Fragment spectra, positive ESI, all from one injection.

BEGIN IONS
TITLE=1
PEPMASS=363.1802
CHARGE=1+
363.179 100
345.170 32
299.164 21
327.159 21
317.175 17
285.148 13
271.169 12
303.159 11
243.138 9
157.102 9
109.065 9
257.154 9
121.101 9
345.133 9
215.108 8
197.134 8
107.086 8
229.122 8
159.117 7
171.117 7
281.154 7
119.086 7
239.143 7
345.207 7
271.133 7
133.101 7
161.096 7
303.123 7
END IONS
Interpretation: C20H27O6+; most likely C20H26O6 as [M+H]+. No structure assigned. (p = 0.89). Observed at 419 s.
Fragment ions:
- m/z 363.179 precursor
- m/z 345.170 C20H25O5+ loss of H2O
- m/z 327.159 C20H23O4+ loss of 2 H2O
- m/z 317.175 C19H25O4+ loss of CH2O2
- m/z 303.159 C18H23O4+ loss of C2H4O2
- m/z 303.123 C17H19O5+ loss of C3H8O
- m/z 299.164 C19H23O3+ loss of CH2O2 + H2O
- m/z 285.148 C18H21O3+ loss of C2H6O3
- m/z 281.154 C19H21O2+ loss of CH6O4
- m/z 271.169 C18H23O2+ loss of C2H4O4
- m/z 271.133 C17H19O3+ loss of C3H8O3
- m/z 257.154 C17H21O2+
- m/z 243.138 C16H19O2+
- m/z 239.143 C17H19O+
- m/z 229.122 C15H17O2+
- m/z 215.108 C14H15O2+
- m/z 171.117 C13H15+
- m/z 161.096 C11H13O+
- m/z 159.117 C12H15+
- m/z 157.102 C12H13+
- m/z 133.101 C10H13+
- m/z 121.101 C9H13+
- m/z 119.086 C9H11+
- m/z 109.065 C7H9O+
- m/z 107.086 C8H11+

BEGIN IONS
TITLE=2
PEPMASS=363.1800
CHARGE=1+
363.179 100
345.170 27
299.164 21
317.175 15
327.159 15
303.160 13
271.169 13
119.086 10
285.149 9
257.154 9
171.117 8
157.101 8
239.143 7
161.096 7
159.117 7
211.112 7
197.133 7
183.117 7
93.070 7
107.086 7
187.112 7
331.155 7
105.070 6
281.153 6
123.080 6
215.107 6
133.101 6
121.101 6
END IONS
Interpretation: C20H27O6+; most likely C20H26O6 as [M+H]+. No structure assigned. (p = 0.93). Observed at 431 s.
Fragment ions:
- m/z 363.179 precursor
- m/z 345.170 C20H25O5+ loss of H2O
- m/z 331.155 C19H23O5+ loss of CH4O
- m/z 327.159 C20H23O4+ loss of 2 H2O
- m/z 317.175 C19H25O4+ loss of CH2O2
- m/z 303.160 C18H23O4+ loss of C2H4O2
- m/z 299.164 C19H23O3+ loss of CH2O2 + H2O
- m/z 285.149 C18H21O3+ loss of C2H6O3
- m/z 281.153 C19H21O2+ loss of CH6O4
- m/z 271.169 C18H23O2+ loss of C2H4O4
- m/z 257.154 C17H21O2+
- m/z 239.143 C17H19O+
- m/z 215.107 C14H15O2+
- m/z 211.112 C15H15O+
- m/z 197.133 C15H17+
- m/z 187.112 C13H15O+
- m/z 183.117 C14H15+
- m/z 171.117 C13H15+
- m/z 161.096 C11H13O+
- m/z 159.117 C12H15+
- m/z 157.101 C12H13+
- m/z 133.101 C10H13+
- m/z 121.101 C9H13+
- m/z 119.086 C9H11+
- m/z 107.086 C8H11+
- m/z 105.070 C8H9+
- m/z 93.070 C7H9+

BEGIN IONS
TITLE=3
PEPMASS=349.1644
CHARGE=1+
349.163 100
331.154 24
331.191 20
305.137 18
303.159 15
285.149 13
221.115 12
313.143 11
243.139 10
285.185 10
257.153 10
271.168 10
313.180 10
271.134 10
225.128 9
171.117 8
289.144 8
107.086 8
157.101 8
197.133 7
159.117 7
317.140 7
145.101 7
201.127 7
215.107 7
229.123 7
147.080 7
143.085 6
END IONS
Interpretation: Composition C19H25O6+; not identified further. (p = 0.93). Observed at 439 s.
Fragment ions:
- m/z 349.163 precursor
- m/z 331.154 C19H23O5+ loss of H2O
- m/z 313.143 C19H21O4+ loss of 2 H2O
- m/z 303.159 C18H23O4+ loss of CH2O2
- m/z 289.144 C17H21O4+ loss of C2H4O2
- m/z 285.149 C18H21O3+ loss of CH2O2 + H2O
- m/z 271.134 C17H19O3+ loss of C2H6O3
- m/z 257.153 C17H21O2+ loss of C2H4O4
- m/z 243.139 C16H19O2+
- m/z 229.123 C15H17O2+
- m/z 225.128 C16H17O+
- m/z 215.107 C14H15O2+
- m/z 201.127 C14H17O+
- m/z 197.133 C15H17+
- m/z 171.117 C13H15+
- m/z 159.117 C12H15+
- m/z 157.101 C12H13+
- m/z 147.080 C10H11O+
- m/z 145.101 C11H13+
- m/z 143.085 C11H11+
- m/z 107.086 C8H11+

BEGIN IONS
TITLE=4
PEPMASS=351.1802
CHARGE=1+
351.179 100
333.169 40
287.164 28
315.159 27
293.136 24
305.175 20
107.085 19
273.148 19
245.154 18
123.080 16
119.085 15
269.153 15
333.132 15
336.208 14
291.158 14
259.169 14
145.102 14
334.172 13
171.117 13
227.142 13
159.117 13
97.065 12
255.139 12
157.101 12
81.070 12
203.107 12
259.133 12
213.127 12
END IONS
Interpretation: C19H27O6+; most likely C19H26O6 as [M+H]+. No structure assigned. (p = 0.89). Observed at 420 s.
Fragment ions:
- m/z 351.179 precursor
- m/z 333.169 C19H25O5+ loss of H2O
- m/z 315.159 C19H23O4+ loss of 2 H2O
- m/z 305.175 C18H25O4+ loss of CH2O2
- m/z 287.164 C18H23O3+ loss of CH2O2 + H2O
- m/z 273.148 C17H21O3+ loss of C2H6O3
- m/z 269.153 C18H21O2+ loss of CH6O4
- m/z 259.169 C17H23O2+ loss of C2H4O4
- m/z 259.133 C16H19O3+ loss of C3H8O3
- m/z 255.139 C17H19O2+ loss of C2H8O4
- m/z 245.154 C16H21O2+
- m/z 227.142 C16H19O+
- m/z 213.127 C15H17O+
- m/z 203.107 C13H15O2+
- m/z 171.117 C13H15+
- m/z 159.117 C12H15+
- m/z 157.101 C12H13+
- m/z 145.102 C11H13+
- m/z 119.085 C9H11+
- m/z 107.085 C8H11+
- m/z 97.065 C6H9O+
- m/z 81.070 C6H9+

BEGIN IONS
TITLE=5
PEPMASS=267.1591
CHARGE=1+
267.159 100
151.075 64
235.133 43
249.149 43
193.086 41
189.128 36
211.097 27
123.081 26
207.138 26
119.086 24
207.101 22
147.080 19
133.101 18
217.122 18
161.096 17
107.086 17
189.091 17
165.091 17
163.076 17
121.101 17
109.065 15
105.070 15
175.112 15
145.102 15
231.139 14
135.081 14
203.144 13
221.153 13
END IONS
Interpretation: C15H23O4+; most likely C15H22O4 as [M+H]+. No structure assigned. (p = 0.76). Observed at 415 s.
Fragment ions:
- m/z 267.159 precursor
- m/z 249.149 C15H21O3+ loss of H2O
- m/z 235.133 C14H19O3+ loss of CH4O
- m/z 231.139 C15H19O2+ loss of 2 H2O
- m/z 221.153 C14H21O2+ loss of CH2O2
- m/z 217.122 C14H17O2+ loss of CH6O2
- m/z 211.097 C11H15O4+ loss of C4H8
- m/z 207.138 C13H19O2+ loss of C2H4O2
- m/z 207.101 C12H15O3+ loss of C3H8O
- m/z 203.144 C14H19O+ loss of CH2O2 + H2O
- m/z 193.086 C11H13O3+ loss of C4H10O
- m/z 189.128 C13H17O+ loss of C2H6O3
- m/z 189.091 C12H13O2+ loss of C3H10O2
- m/z 175.112 C12H15O+ loss of C3H8O3
- m/z 165.091 C10H13O2+
- m/z 163.076 C10H11O2+
- m/z 161.096 C11H13O+
- m/z 151.075 C9H11O2+
- m/z 147.080 C10H11O+
- m/z 145.102 C11H13+
- m/z 135.081 C9H11O+
- m/z 133.101 C10H13+
- m/z 121.101 C9H13+
- m/z 119.086 C9H11+
- m/z 109.065 C7H9O+
- m/z 107.086 C8H11+
- m/z 105.070 C8H9+

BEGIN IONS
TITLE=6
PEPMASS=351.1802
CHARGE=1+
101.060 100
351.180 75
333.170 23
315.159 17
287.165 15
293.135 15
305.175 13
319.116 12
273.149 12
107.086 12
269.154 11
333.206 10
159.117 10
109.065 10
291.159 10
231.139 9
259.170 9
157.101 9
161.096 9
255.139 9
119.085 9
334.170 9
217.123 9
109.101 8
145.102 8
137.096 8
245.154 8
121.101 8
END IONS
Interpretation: C19H27O6+; most likely C19H26O6 as [M+H]+. No structure assigned. (p = 0.86). Observed at 432 s.
Fragment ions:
- m/z 351.180 precursor
- m/z 333.170 C19H25O5+ loss of H2O
- m/z 315.159 C19H23O4+ loss of 2 H2O
- m/z 305.175 C18H25O4+ loss of CH2O2
- m/z 291.159 C17H23O4+ loss of C2H4O2
- m/z 287.165 C18H23O3+ loss of CH2O2 + H2O
- m/z 273.149 C17H21O3+ loss of C2H6O3
- m/z 269.154 C18H21O2+ loss of CH6O4
- m/z 259.170 C17H23O2+ loss of C2H4O4
- m/z 245.154 C16H21O2+
- m/z 231.139 C15H19O2+
- m/z 217.123 C14H17O2+
- m/z 161.096 C11H13O+
- m/z 159.117 C12H15+
- m/z 157.101 C12H13+
- m/z 145.102 C11H13+
- m/z 137.096 C9H13O+
- m/z 121.101 C9H13+
- m/z 119.085 C9H11+
- m/z 109.101 C8H13+
- m/z 109.065 C7H9O+
- m/z 107.086 C8H11+
- m/z 101.060 C5H9O2+

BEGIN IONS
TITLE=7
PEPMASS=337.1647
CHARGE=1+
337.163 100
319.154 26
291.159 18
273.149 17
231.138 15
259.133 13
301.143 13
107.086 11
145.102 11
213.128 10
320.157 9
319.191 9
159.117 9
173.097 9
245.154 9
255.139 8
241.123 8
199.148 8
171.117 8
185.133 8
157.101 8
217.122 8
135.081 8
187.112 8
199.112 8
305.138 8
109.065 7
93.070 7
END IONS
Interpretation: C18H25O6+; most likely C18H24O6 as [M+H]+. No structure assigned. (p = 0.95). Observed at 425 s.
Fragment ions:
- m/z 337.163 precursor
- m/z 319.154 C18H23O5+ loss of H2O
- m/z 305.138 C17H21O5+ loss of CH4O
- m/z 301.143 C18H21O4+ loss of 2 H2O
- m/z 291.159 C17H23O4+ loss of CH2O2
- m/z 273.149 C17H21O3+ loss of CH2O2 + H2O
- m/z 259.133 C16H19O3+ loss of C2H6O3
- m/z 255.139 C17H19O2+ loss of CH6O4
- m/z 245.154 C16H21O2+ loss of C2H4O4
- m/z 241.123 C16H17O2+ loss of C2H8O4
- m/z 231.138 C15H19O2+
- m/z 217.122 C14H17O2+
- m/z 213.128 C15H17O+
- m/z 199.148 C15H19+
- m/z 199.112 C14H15O+
- m/z 187.112 C13H15O+
- m/z 185.133 C14H17+
- m/z 173.097 C12H13O+
- m/z 171.117 C13H15+
- m/z 159.117 C12H15+
- m/z 157.101 C12H13+
- m/z 145.102 C11H13+
- m/z 135.081 C9H11O+
- m/z 109.065 C7H9O+
- m/z 107.086 C8H11+
- m/z 93.070 C7H9+

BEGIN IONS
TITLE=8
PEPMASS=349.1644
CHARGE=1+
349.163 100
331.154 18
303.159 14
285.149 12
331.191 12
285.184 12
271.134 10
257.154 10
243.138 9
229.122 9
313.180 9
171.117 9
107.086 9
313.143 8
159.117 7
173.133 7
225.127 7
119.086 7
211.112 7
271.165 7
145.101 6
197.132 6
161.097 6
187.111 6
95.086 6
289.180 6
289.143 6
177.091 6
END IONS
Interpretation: Composition C19H25O6+; not identified further. (p = 1.00). Observed at 434 s.
Fragment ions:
- m/z 349.163 precursor
- m/z 331.154 C19H23O5+ loss of H2O
- m/z 313.143 C19H21O4+ loss of 2 H2O
- m/z 303.159 C18H23O4+ loss of CH2O2
- m/z 289.143 C17H21O4+ loss of C2H4O2
- m/z 285.149 C18H21O3+ loss of CH2O2 + H2O
- m/z 257.154 C17H21O2+ loss of C2H4O4
- m/z 243.138 C16H19O2+
- m/z 229.122 C15H17O2+
- m/z 225.127 C16H17O+
- m/z 211.112 C15H15O+
- m/z 197.132 C15H17+
- m/z 187.111 C13H15O+
- m/z 177.091 C11H13O2+
- m/z 173.133 C13H17+
- m/z 171.117 C13H15+
- m/z 161.097 C11H13O+
- m/z 159.117 C12H15+
- m/z 145.101 C11H13+
- m/z 119.086 C9H11+
- m/z 107.086 C8H11+
- m/z 95.086 C7H11+

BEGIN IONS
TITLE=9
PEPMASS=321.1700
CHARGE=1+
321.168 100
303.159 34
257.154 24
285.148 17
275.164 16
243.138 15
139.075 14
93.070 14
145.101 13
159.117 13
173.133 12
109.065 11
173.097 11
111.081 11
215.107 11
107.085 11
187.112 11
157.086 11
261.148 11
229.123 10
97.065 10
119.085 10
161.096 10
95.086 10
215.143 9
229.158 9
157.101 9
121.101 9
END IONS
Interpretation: C18H25O5+; most likely C18H24O5 as [M+H]+. No structure assigned. (p = 0.88). Observed at 419 s.
Fragment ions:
- m/z 321.168 precursor
- m/z 303.159 C18H23O4+ loss of H2O
- m/z 285.148 C18H21O3+ loss of 2 H2O
- m/z 275.164 C17H23O3+ loss of CH2O2
- m/z 261.148 C16H21O3+ loss of C2H4O2
- m/z 257.154 C17H21O2+ loss of CH2O2 + H2O
- m/z 243.138 C16H19O2+ loss of C2H6O3
- m/z 229.158 C16H21O+ loss of C2H4O4
- m/z 229.123 C15H17O2+ loss of C3H8O3
- m/z 215.143 C15H19O+
- m/z 215.107 C14H15O2+
- m/z 187.112 C13H15O+
- m/z 173.133 C13H17+
- m/z 173.097 C12H13O+
- m/z 161.096 C11H13O+
- m/z 159.117 C12H15+
- m/z 157.101 C12H13+
- m/z 157.086 C8H13O3+
- m/z 145.101 C11H13+
- m/z 139.075 C8H11O2+
- m/z 121.101 C9H13+
- m/z 119.085 C9H11+
- m/z 111.081 C7H11O+
- m/z 109.065 C7H9O+
- m/z 107.085 C8H11+
- m/z 97.065 C6H9O+
- m/z 95.086 C7H11+
- m/z 93.070 C7H9+

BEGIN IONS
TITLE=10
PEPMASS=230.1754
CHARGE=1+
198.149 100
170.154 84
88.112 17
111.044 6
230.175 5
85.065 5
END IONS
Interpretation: C12H24NO3+; most likely C12H23NO3 as [M+H]+. No structure assigned. Class: Fatty Acyls. (p = 1.00). Observed at 428 s.
Fragment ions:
- m/z 230.175 precursor
- m/z 198.149 C11H20NO2+ loss of CH4O
- m/z 170.154 C10H20NO+ loss of C2H4O2
- m/z 111.044 C6H7O2+
- m/z 88.112 C5H14N+
- m/z 85.065 C5H9O+

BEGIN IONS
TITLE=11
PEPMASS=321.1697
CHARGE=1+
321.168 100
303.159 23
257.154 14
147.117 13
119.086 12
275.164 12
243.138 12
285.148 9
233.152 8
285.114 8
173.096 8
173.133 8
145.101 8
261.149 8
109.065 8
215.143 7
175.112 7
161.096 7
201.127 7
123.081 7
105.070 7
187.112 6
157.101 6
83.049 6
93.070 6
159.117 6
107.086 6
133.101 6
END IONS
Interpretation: Composition C18H25O5+; not identified further. (p = 0.98). Observed at 431 s.
Fragment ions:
- m/z 321.168 precursor
- m/z 303.159 C18H23O4+ loss of H2O
- m/z 285.148 C18H21O3+ loss of 2 H2O
- m/z 275.164 C17H23O3+ loss of CH2O2
- m/z 261.149 C16H21O3+ loss of C2H4O2
- m/z 257.154 C17H21O2+ loss of CH2O2 + H2O
- m/z 243.138 C16H19O2+ loss of C2H6O3
- m/z 215.143 C15H19O+
- m/z 201.127 C14H17O+
- m/z 187.112 C13H15O+
- m/z 175.112 C12H15O+
- m/z 173.133 C13H17+
- m/z 173.096 C12H13O+
- m/z 161.096 C11H13O+
- m/z 159.117 C12H15+
- m/z 157.101 C12H13+
- m/z 147.117 C11H15+
- m/z 145.101 C11H13+
- m/z 133.101 C10H13+
- m/z 119.086 C9H11+
- m/z 109.065 C7H9O+
- m/z 107.086 C8H11+
- m/z 105.070 C8H9+
- m/z 93.070 C7H9+
- m/z 83.049 C5H7O+

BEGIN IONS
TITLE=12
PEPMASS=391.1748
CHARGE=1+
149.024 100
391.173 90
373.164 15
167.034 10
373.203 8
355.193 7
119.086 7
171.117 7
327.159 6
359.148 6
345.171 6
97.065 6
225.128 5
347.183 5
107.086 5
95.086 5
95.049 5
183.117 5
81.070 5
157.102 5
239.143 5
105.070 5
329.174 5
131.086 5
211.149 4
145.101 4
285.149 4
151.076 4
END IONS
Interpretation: C21H27O7+; most likely C21H26O7 as [M+H]+. No structure assigned. (p = 0.80). Observed at 436 s.
Fragment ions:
- m/z 391.173 precursor
- m/z 373.164 C21H25O6+ loss of H2O
- m/z 359.148 C20H23O6+ loss of CH4O
- m/z 345.171 C20H25O5+ loss of CH2O2
- m/z 327.159 C20H23O4+ loss of CH2O2 + H2O
- m/z 285.149 C18H21O3+
- m/z 239.143 C17H19O+
- m/z 225.128 C16H17O+
- m/z 211.149 C16H19+
- m/z 183.117 C14H15+
- m/z 171.117 C13H15+
- m/z 167.034 C8H7O4+
- m/z 157.102 C12H13+
- m/z 151.076 C9H11O2+
- m/z 149.024 C8H5O3+
- m/z 145.101 C11H13+
- m/z 131.086 C10H11+
- m/z 119.086 C9H11+
- m/z 107.086 C8H11+
- m/z 105.070 C8H9+
- m/z 97.065 C6H9O+
- m/z 95.086 C7H11+
- m/z 95.049 C6H7O+
- m/z 81.070 C6H9+

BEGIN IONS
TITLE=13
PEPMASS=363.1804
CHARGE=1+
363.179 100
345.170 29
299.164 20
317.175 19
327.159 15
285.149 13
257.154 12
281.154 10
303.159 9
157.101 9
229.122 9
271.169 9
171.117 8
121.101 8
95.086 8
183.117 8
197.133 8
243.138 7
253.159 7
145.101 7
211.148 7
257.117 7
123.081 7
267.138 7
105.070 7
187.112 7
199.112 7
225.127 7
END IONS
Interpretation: C20H27O6+; most likely C20H26O6 as [M+H]+. No structure assigned. (p = 0.92). Observed at 425 s.
Fragment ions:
- m/z 363.179 precursor
- m/z 345.170 C20H25O5+ loss of H2O
- m/z 327.159 C20H23O4+ loss of 2 H2O
- m/z 317.175 C19H25O4+ loss of CH2O2
- m/z 303.159 C18H23O4+ loss of C2H4O2
- m/z 299.164 C19H23O3+ loss of CH2O2 + H2O
- m/z 285.149 C18H21O3+ loss of C2H6O3
- m/z 281.154 C19H21O2+ loss of CH6O4
- m/z 271.169 C18H23O2+ loss of C2H4O4
- m/z 267.138 C18H19O2+ loss of C2H8O4
- m/z 257.154 C17H21O2+
- m/z 257.117 C16H17O3+
- m/z 253.159 C18H21O+
- m/z 243.138 C16H19O2+
- m/z 229.122 C15H17O2+
- m/z 225.127 C16H17O+
- m/z 211.148 C16H19+
- m/z 199.112 C14H15O+
- m/z 197.133 C15H17+
- m/z 187.112 C13H15O+
- m/z 183.117 C14H15+
- m/z 171.117 C13H15+
- m/z 157.101 C12H13+
- m/z 145.101 C11H13+
- m/z 121.101 C9H13+
- m/z 105.070 C8H9+
- m/z 95.086 C7H11+

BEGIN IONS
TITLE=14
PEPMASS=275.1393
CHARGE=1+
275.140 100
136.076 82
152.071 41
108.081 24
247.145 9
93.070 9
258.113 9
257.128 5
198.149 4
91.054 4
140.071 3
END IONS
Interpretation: C15H19N2O3+; most likely C15H18N2O3 as [M+H]+. No structure assigned. (p = 0.98). Observed at 428 s.
Fragment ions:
- m/z 275.140 precursor
- m/z 258.113 C15H16NO3+ loss of NH3
- m/z 257.128 C15H17N2O2+ loss of H2O
- m/z 247.145 C14H19N2O2+ loss of CO
- m/z 152.071 C8H10NO2+
- m/z 140.071 C7H10NO2+
- m/z 136.076 C8H10NO+
- m/z 108.081 C7H10N+
- m/z 93.070 C7H9+
- m/z 91.054 C7H7+

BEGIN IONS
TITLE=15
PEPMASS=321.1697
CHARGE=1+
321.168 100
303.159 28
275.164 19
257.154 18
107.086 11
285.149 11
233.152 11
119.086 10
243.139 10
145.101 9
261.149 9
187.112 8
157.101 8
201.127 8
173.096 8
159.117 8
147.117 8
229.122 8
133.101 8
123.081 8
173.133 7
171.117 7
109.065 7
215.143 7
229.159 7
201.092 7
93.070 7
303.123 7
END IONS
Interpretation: Composition C18H25O5+; not identified further. (p = 1.00). Observed at 437 s.
Fragment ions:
- m/z 321.168 precursor
- m/z 303.159 C18H23O4+ loss of H2O
- m/z 285.149 C18H21O3+ loss of 2 H2O
- m/z 275.164 C17H23O3+ loss of CH2O2
- m/z 261.149 C16H21O3+ loss of C2H4O2
- m/z 257.154 C17H21O2+ loss of CH2O2 + H2O
- m/z 243.139 C16H19O2+ loss of C2H6O3
- m/z 229.159 C16H21O+ loss of C2H4O4
- m/z 229.122 C15H17O2+ loss of C3H8O3
- m/z 215.143 C15H19O+
- m/z 201.127 C14H17O+
- m/z 201.092 C13H13O2+
- m/z 187.112 C13H15O+
- m/z 173.133 C13H17+
- m/z 173.096 C12H13O+
- m/z 171.117 C13H15+
- m/z 159.117 C12H15+
- m/z 157.101 C12H13+
- m/z 147.117 C11H15+
- m/z 145.101 C11H13+
- m/z 133.101 C10H13+
- m/z 119.086 C9H11+
- m/z 109.065 C7H9O+
- m/z 107.086 C8H11+
- m/z 93.070 C7H9+

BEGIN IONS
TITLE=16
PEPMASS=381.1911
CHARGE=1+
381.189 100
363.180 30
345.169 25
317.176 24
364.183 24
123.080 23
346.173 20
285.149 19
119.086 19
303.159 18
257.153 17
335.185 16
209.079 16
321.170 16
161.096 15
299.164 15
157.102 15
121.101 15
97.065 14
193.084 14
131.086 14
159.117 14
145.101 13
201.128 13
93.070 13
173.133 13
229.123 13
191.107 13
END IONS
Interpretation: C20H29O7+; most likely C20H28O7 as [M+H]+. No structure assigned. (p = 0.86). Observed at 439 s.
Fragment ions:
- m/z 381.189 precursor
- m/z 363.180 C20H27O6+ loss of H2O
- m/z 345.169 C20H25O5+ loss of 2 H2O
- m/z 335.185 C19H27O5+ loss of CH2O2
- m/z 321.170 C18H25O5+ loss of C2H4O2
- m/z 317.176 C19H25O4+ loss of CH2O2 + H2O
- m/z 303.159 C18H23O4+ loss of C2H6O3
- m/z 299.164 C19H23O3+ loss of CH6O4
- m/z 285.149 C18H21O3+ loss of C2H8O4
- m/z 257.153 C17H21O2+
- m/z 229.123 C15H17O2+
- m/z 201.128 C14H17O+
- m/z 191.107 C12H15O2+
- m/z 173.133 C13H17+
- m/z 161.096 C11H13O+
- m/z 159.117 C12H15+
- m/z 157.102 C12H13+
- m/z 145.101 C11H13+
- m/z 131.086 C10H11+
- m/z 121.101 C9H13+
- m/z 119.086 C9H11+
- m/z 97.065 C6H9O+
- m/z 93.070 C7H9+

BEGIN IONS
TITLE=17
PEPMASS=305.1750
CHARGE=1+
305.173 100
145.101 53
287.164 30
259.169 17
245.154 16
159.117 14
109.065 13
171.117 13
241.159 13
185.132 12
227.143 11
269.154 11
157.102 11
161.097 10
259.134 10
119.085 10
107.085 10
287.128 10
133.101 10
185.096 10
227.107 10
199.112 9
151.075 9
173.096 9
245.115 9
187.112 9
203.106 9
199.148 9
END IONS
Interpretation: Level 3: related to the [M+H]+ ion of parthenolide, C=C1C(=O)OC2C1CCC(C)=CCCC1(C)OC21, with +C3H4O (+56.0262 Da). Formula C18H24O4, [M+H]+. Treat the relationship as a lead only. Observed at 432 s.
Fragment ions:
- m/z 305.173 precursor
- m/z 287.164 C18H23O3+ loss of H2O
- m/z 269.154 C18H21O2+ loss of 2 H2O
- m/z 259.169 C17H23O2+ loss of CH2O2
- m/z 259.134 C16H19O3+ loss of C2H6O
- m/z 245.154 C16H21O2+ loss of C2H4O2
- m/z 241.159 C17H21O+ loss of CH2O2 + H2O
- m/z 227.143 C16H19O+ loss of C2H6O3
- m/z 227.107 C15H15O2+ loss of C3H10O2
- m/z 203.106 C13H15O2+
- m/z 199.112 C14H15O+
- m/z 187.112 C13H15O+
- m/z 185.132 C14H17+
- m/z 185.096 C13H13O+
- m/z 173.096 C12H13O+
- m/z 171.117 C13H15+
- m/z 161.097 C11H13O+
- m/z 159.117 C12H15+
- m/z 157.102 C12H13+
- m/z 151.075 C9H11O2+
- m/z 145.101 C11H13+
- m/z 133.101 C10H13+
- m/z 119.085 C9H11+
- m/z 109.065 C7H9O+
- m/z 107.085 C8H11+

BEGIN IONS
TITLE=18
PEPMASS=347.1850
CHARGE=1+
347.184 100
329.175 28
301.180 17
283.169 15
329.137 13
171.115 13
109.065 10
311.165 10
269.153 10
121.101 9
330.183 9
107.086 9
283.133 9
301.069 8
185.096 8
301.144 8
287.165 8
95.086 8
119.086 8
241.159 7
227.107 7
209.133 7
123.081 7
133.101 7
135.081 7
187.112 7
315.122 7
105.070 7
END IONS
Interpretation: Composition C20H27O5+; not identified further. (p = 0.93). Observed at 435 s.
Fragment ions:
- m/z 347.184 precursor
- m/z 330.183 C20H26O4+•
- m/z 329.175 C20H25O4+ loss of H2O
- m/z 311.165 C20H23O3+ loss of 2 H2O
- m/z 301.180 C19H25O3+ loss of CH2O2
- m/z 301.144 C18H21O4+ loss of C2H6O
- m/z 287.165 C18H23O3+ loss of C2H4O2
- m/z 283.169 C19H23O2+ loss of CH2O2 + H2O
- m/z 283.133 C18H19O3+ loss of C2H8O2
- m/z 241.159 C17H21O+
- m/z 227.107 C15H15O2+
- m/z 209.133 C16H17+
- m/z 187.112 C13H15O+
- m/z 185.096 C13H13O+
- m/z 135.081 C9H11O+
- m/z 133.101 C10H13+
- m/z 121.101 C9H13+
- m/z 119.086 C9H11+
- m/z 109.065 C7H9O+
- m/z 107.086 C8H11+
- m/z 105.070 C8H9+
- m/z 95.086 C7H11+

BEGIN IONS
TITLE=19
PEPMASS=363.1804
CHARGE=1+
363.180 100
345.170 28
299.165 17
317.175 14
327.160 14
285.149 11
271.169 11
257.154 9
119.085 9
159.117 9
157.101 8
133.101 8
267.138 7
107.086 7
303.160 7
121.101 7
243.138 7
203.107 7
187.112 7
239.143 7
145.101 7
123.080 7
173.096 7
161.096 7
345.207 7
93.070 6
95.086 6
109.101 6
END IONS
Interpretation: Composition C20H27O6+; not identified further. (p = 1.00). Observed at 437 s.
Fragment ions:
- m/z 363.180 precursor
- m/z 345.170 C20H25O5+ loss of H2O
- m/z 327.160 C20H23O4+ loss of 2 H2O
- m/z 317.175 C19H25O4+ loss of CH2O2
- m/z 303.160 C18H23O4+ loss of C2H4O2
- m/z 299.165 C19H23O3+ loss of CH2O2 + H2O
- m/z 285.149 C18H21O3+ loss of C2H6O3
- m/z 271.169 C18H23O2+ loss of C2H4O4
- m/z 267.138 C18H19O2+ loss of C2H8O4
- m/z 257.154 C17H21O2+
- m/z 243.138 C16H19O2+
- m/z 239.143 C17H19O+
- m/z 203.107 C13H15O2+
- m/z 187.112 C13H15O+
- m/z 173.096 C12H13O+
- m/z 161.096 C11H13O+
- m/z 159.117 C12H15+
- m/z 157.101 C12H13+
- m/z 145.101 C11H13+
- m/z 133.101 C10H13+
- m/z 121.101 C9H13+
- m/z 119.085 C9H11+
- m/z 109.101 C8H13+
- m/z 107.086 C8H11+
- m/z 95.086 C7H11+
- m/z 93.070 C7H9+

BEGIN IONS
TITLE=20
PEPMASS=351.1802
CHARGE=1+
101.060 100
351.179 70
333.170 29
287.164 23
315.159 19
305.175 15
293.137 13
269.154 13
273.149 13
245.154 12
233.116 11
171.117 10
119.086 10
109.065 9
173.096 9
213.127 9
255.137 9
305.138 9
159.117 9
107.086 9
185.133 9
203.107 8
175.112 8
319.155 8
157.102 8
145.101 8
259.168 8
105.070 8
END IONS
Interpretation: C19H27O6+; most likely C19H26O6 as [M+H]+. No structure assigned. (p = 0.85). Observed at 426 s.
Fragment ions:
- m/z 351.179 precursor
- m/z 333.170 C19H25O5+ loss of H2O
- m/z 319.155 C18H23O5+ loss of CH4O
- m/z 315.159 C19H23O4+ loss of 2 H2O
- m/z 305.175 C18H25O4+ loss of CH2O2
- m/z 305.138 C17H21O5+ loss of C2H6O
- m/z 287.164 C18H23O3+ loss of CH2O2 + H2O
- m/z 273.149 C17H21O3+ loss of C2H6O3
- m/z 269.154 C18H21O2+ loss of CH6O4
- m/z 255.137 C17H19O2+ loss of C2H8O4
- m/z 245.154 C16H21O2+
- m/z 213.127 C15H17O+
- m/z 203.107 C13H15O2+
- m/z 185.133 C14H17+
- m/z 175.112 C12H15O+
- m/z 173.096 C12H13O+
- m/z 171.117 C13H15+
- m/z 159.117 C12H15+
- m/z 157.102 C12H13+
- m/z 145.101 C11H13+
- m/z 119.086 C9H11+
- m/z 109.065 C7H9O+
- m/z 107.086 C8H11+
- m/z 105.070 C8H9+
- m/z 101.060 C5H9O2+

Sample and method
Source given for the study: environmental samples
Instrument: Q Exactive
Preparation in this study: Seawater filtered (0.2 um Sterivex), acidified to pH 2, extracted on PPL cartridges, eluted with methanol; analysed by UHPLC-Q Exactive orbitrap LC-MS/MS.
This injection: material: seawater dissolved organic matter extract; setting: dark incubation experiment; extract: PPL solid-phase extraction, methanol eluate
Title: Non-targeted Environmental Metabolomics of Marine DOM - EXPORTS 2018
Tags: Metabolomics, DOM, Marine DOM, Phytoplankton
